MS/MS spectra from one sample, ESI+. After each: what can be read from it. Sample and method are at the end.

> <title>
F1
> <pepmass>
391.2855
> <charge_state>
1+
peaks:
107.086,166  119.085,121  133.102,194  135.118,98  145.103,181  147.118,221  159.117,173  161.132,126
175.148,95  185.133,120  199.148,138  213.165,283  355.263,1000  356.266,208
Neutral formula C24H40O5 ([M+H-H2O]+); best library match cholic acid, SMILES CC(CCC(=O)O)C1CCC2C3C(O)CC4CC(O)CCC4(C)C3CC(O)C12C. The isomer CC(CCC(=O)O)C1CCC2(O)C3C(O)CC4CC(O)CCC4(C)C3CCC12C fits about as well. Class: Lipids and lipid-like molecules / Steroids and steroid derivatives. Retention time: 313 s.
Fragment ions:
- 107.086 C8H11+
- 119.085 C9H11+
- 133.102 C10H13+
- 135.118 C10H15+
- 145.103 C11H13+
- 147.118 C11H15+
- 159.117 C12H15+
- 161.132 C12H17+
- 175.148 C13H19+
- 185.133 C14H17+
- 199.148 C15H19+
- 213.165 C16H21+
- 355.263 C24H35O2+ (loss of 2 H2O)

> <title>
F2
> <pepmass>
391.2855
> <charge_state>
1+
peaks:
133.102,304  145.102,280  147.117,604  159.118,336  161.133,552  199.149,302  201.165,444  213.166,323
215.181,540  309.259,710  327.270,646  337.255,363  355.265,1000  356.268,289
12-Ketolithocholic acid, C24H38O4, [M+H]+, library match (level 2). SMILES CC(CCC(=O)O)C1CCC2C3CCC4CC(O)CCC4(C)C3CC(=O)C12C. Compound class: Steroids and steroid derivatives. Retention time: 326 s.
Fragment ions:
- 133.102 C10H13+
- 145.102 C11H13+
- 147.117 C11H15+
- 159.118 C12H15+
- 161.133 C12H17+
- 199.149 C15H19+
- 201.165 C15H21+
- 215.181 C16H23+
- 309.259 C23H33+ (loss of CH6O4)
- 327.270 C23H35O+ (loss of CH2O2 + H2O)
- 337.255 C24H33O+ (loss of 3 H2O)
- 355.265 C24H35O2+ (loss of 2 H2O)

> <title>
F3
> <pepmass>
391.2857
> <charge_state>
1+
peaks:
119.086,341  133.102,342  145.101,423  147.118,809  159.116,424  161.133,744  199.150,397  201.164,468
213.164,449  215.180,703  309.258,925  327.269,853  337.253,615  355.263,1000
[M+H]+, C24H38O4, CC(CCC(=O)O)C1CCC2C3CCC4CC(O)CCC4(C)C3CC(=O)C12C, 12-Ketolithocholic acid [level 2]. Retention time: 328 s.
Fragment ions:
- 119.086 C9H11+
- 133.102 C10H13+
- 145.101 C11H13+
- 147.118 C11H15+
- 159.116 C12H15+
- 161.133 C12H17+
- 199.150 C15H19+
- 201.164 C15H21+
- 213.164 C16H21+
- 215.180 C16H23+
- 309.258 C23H33+ (loss of CH6O4)
- 327.269 C23H35O+ (loss of CH2O2 + H2O)
- 337.253 C24H33O+ (loss of 3 H2O)
- 355.263 C24H35O2+ (loss of 2 H2O)

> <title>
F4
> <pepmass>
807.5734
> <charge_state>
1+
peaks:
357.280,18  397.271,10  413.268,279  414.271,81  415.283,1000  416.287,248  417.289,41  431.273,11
Ion formula C48H80NaO8+; adduct and structure open. Class: Steroids and steroid derivatives. Confidence 1.00. Retention time: 336 s.

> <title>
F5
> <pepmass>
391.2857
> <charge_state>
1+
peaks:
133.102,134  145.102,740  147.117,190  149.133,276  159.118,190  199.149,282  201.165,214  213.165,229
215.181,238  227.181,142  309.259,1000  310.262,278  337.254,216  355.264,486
Putatively 12-Ketolithocholic acid (C24H38O4, [M+H]+): CC(CCC(=O)O)C1CCC2C3CCC4CC(O)CCC4(C)C3CC(=O)C12C. Class: Lipids and lipid-like molecules > Steroids and steroid derivatives. Retention time: 339 s.
Fragment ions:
- 133.102 C10H13+
- 145.102 C11H13+
- 147.117 C11H15+
- 149.133 C11H17+
- 159.118 C12H15+
- 199.149 C15H19+
- 201.165 C15H21+
- 213.165 C16H21+
- 215.181 C16H23+
- 227.181 C17H23+
- 309.259 C23H33+ (loss of CH6O4)
- 337.254 C24H33O+ (loss of 3 H2O)
- 355.264 C24H35O2+ (loss of 2 H2O)

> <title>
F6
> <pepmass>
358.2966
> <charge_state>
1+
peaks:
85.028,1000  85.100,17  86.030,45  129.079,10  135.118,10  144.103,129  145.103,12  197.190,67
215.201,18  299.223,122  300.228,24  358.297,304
Fragments are those of a acylcarnitine. Mass fits CAR 13:0, C20H39NO4, as [M+H]+. The spectrum gives chain length, not branching or attachment site. Retention time: 342 s.
Fragment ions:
- 85.028 C4H5O2+
- 144.103 C7H14NO2+
- 197.190 C13H25O+
- 299.223 C17H31O4+ (loss of C3H9N)
- 358.297 C20H40NO4+ precursor

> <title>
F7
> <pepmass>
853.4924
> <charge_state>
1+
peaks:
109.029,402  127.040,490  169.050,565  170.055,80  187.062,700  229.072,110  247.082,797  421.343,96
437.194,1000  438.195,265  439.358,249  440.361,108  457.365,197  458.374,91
C45H73O15+; most likely C45H72O15 as [M+H]+. No structure assigned. Confidence 0.93. Retention time: 344 s.
Fragment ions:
- 109.029 C6H5O2+
- 127.040 C6H7O3+
- 169.050 C8H9O4+
- 187.062 C8H11O5+
- 229.072 C10H13O6+
- 247.082 C10H15O7+
- 437.194 C33H25O+
- 439.358 C30H47O2+

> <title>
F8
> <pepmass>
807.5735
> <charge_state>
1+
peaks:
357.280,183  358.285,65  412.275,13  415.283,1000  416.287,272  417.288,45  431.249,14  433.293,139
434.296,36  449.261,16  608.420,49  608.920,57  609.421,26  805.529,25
Ion formula C48H80NaO8+; adduct and structure open. Class: Steroids and steroid derivatives. Confidence 1.00. Retention time: 356 s.
Fragment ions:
- 357.280 C24H37O2+

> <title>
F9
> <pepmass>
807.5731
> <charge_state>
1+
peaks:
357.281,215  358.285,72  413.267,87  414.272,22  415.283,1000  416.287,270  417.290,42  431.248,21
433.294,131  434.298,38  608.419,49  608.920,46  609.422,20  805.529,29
Ion formula C48H80NaO8+; adduct and structure open. Class: Steroids and steroid derivatives. Confidence 1.00. Retention time: 359 s.
Fragment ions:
- 357.281 C24H37O2+

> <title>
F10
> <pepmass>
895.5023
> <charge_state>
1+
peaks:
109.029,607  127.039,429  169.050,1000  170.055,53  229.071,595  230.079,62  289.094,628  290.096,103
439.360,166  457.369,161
Ion formula C47H75O16+; adduct and structure open. Class: Prenol lipids. Confidence 0.94. Retention time: 367 s.
Fragment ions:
- 109.029 C6H5O2+
- 127.039 C6H7O3+
- 169.050 C8H9O4+
- 229.071 C10H13O6+
- 289.094 C12H17O8+
- 439.360 C30H47O2+
- 457.369 C30H49O3+

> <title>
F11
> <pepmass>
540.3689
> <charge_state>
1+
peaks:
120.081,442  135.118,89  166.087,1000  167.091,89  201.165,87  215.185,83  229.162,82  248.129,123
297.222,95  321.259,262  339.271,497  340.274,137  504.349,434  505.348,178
[M+H]+, C33H49NO5, CC(CCC(=O)NC(Cc1ccccc1)C(=O)O)C1CCC2C3CCC4CC(O)CCC4(C)C3CC(O)C12C, Phe-DCA [level 2] Ambiguous: Phenylalanine conjugated chenodeoxycholic acid (CC(CCC(=O)NC(Cc1ccccc1)C(=O)O)C1CCC2C3C(O)CC4CC(O)CCC4(C)C3CCC12C) fits too. Retention time: 375 s.
Fragment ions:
- 120.081 C8H10N+
- 135.118 C10H15+
- 166.087 C9H12NO2+
- 201.165 C15H21+
- 248.129 C14H18NO3+
- 297.222 C21H29O+
- 321.259 C24H33+
- 339.271 C24H35O+
- 504.349 C33H46NO3+ (loss of 2 H2O)

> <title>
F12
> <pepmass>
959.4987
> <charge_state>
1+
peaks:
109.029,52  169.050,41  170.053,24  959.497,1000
C49H76NaO17+; most likely C49H76O17 as [M+Na]+. No structure assigned. Another ion of the same compound would help confirm this. Confidence 0.91. Retention time: 396 s.
Fragment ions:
- 109.029 C6H5O2+
- 169.050 C8H9O4+
- 959.497 C49H76NaO17+ precursor

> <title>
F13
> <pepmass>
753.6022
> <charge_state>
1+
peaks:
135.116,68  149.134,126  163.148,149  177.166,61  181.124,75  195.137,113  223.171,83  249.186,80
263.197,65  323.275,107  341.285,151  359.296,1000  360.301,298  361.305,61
Ion formula C48H81O6+; adduct and structure open. Class: Steroids and steroid derivatives. Confidence 1.00. Retention time: 416 s.
Fragment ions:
- 163.148 C12H19+
- 181.124 C11H17O2+
- 223.171 C14H23O2+
- 249.186 C16H25O2+
- 323.275 C24H35+
- 341.285 C24H37O+
- 359.296 C24H39O2+

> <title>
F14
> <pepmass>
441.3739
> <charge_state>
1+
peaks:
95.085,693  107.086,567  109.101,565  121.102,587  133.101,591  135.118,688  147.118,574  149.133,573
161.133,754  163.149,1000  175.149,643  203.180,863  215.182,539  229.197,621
Neutral formula C30H48O2 ([M+H]+); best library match Soyaspongenol C, SMILES CC1(C)C=CC2(C)CCC3(C)C(=CCC4C5(C)CCC(O)C(C)(CO)C5CCC43C)C2C1. Retention time: 437 s.
Fragment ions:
- 95.085 C7H11+
- 107.086 C8H11+
- 109.101 C8H13+
- 121.102 C9H13+
- 133.101 C10H13+
- 135.118 C10H15+
- 147.118 C11H15+
- 149.133 C11H17+
- 161.133 C12H17+
- 163.149 C12H19+
- 175.149 C13H19+
- 203.180 C15H23+
- 229.197 C17H25+

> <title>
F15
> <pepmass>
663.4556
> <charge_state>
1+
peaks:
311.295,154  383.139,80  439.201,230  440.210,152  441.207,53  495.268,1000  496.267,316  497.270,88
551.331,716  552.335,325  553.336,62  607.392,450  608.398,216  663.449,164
Neutral formula C42H63O4P ([M+H]+); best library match Tris(2,4-di-tert-butylphenyl)phosphate, SMILES CC(C)(C)c1ccc(OP(=O)(Oc2ccc(C(C)(C)C)cc2C(C)(C)C)Oc2ccc(C(C)(C)C)cc2C(C)(C)C)c(C(C)(C)C)c1. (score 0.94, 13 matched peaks). Retention time: 670 s.
Fragment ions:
- 440.210 C26H33O4P+•
- 495.268 C30H40O4P+
- 551.331 C34H48O4P+
- 607.392 C38H56O4P+ (loss of C4H8)
- 663.449 C42H64O4P+ precursor

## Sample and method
Organism or sample type: Acinonyx jubatus
Instrument: maXis
Data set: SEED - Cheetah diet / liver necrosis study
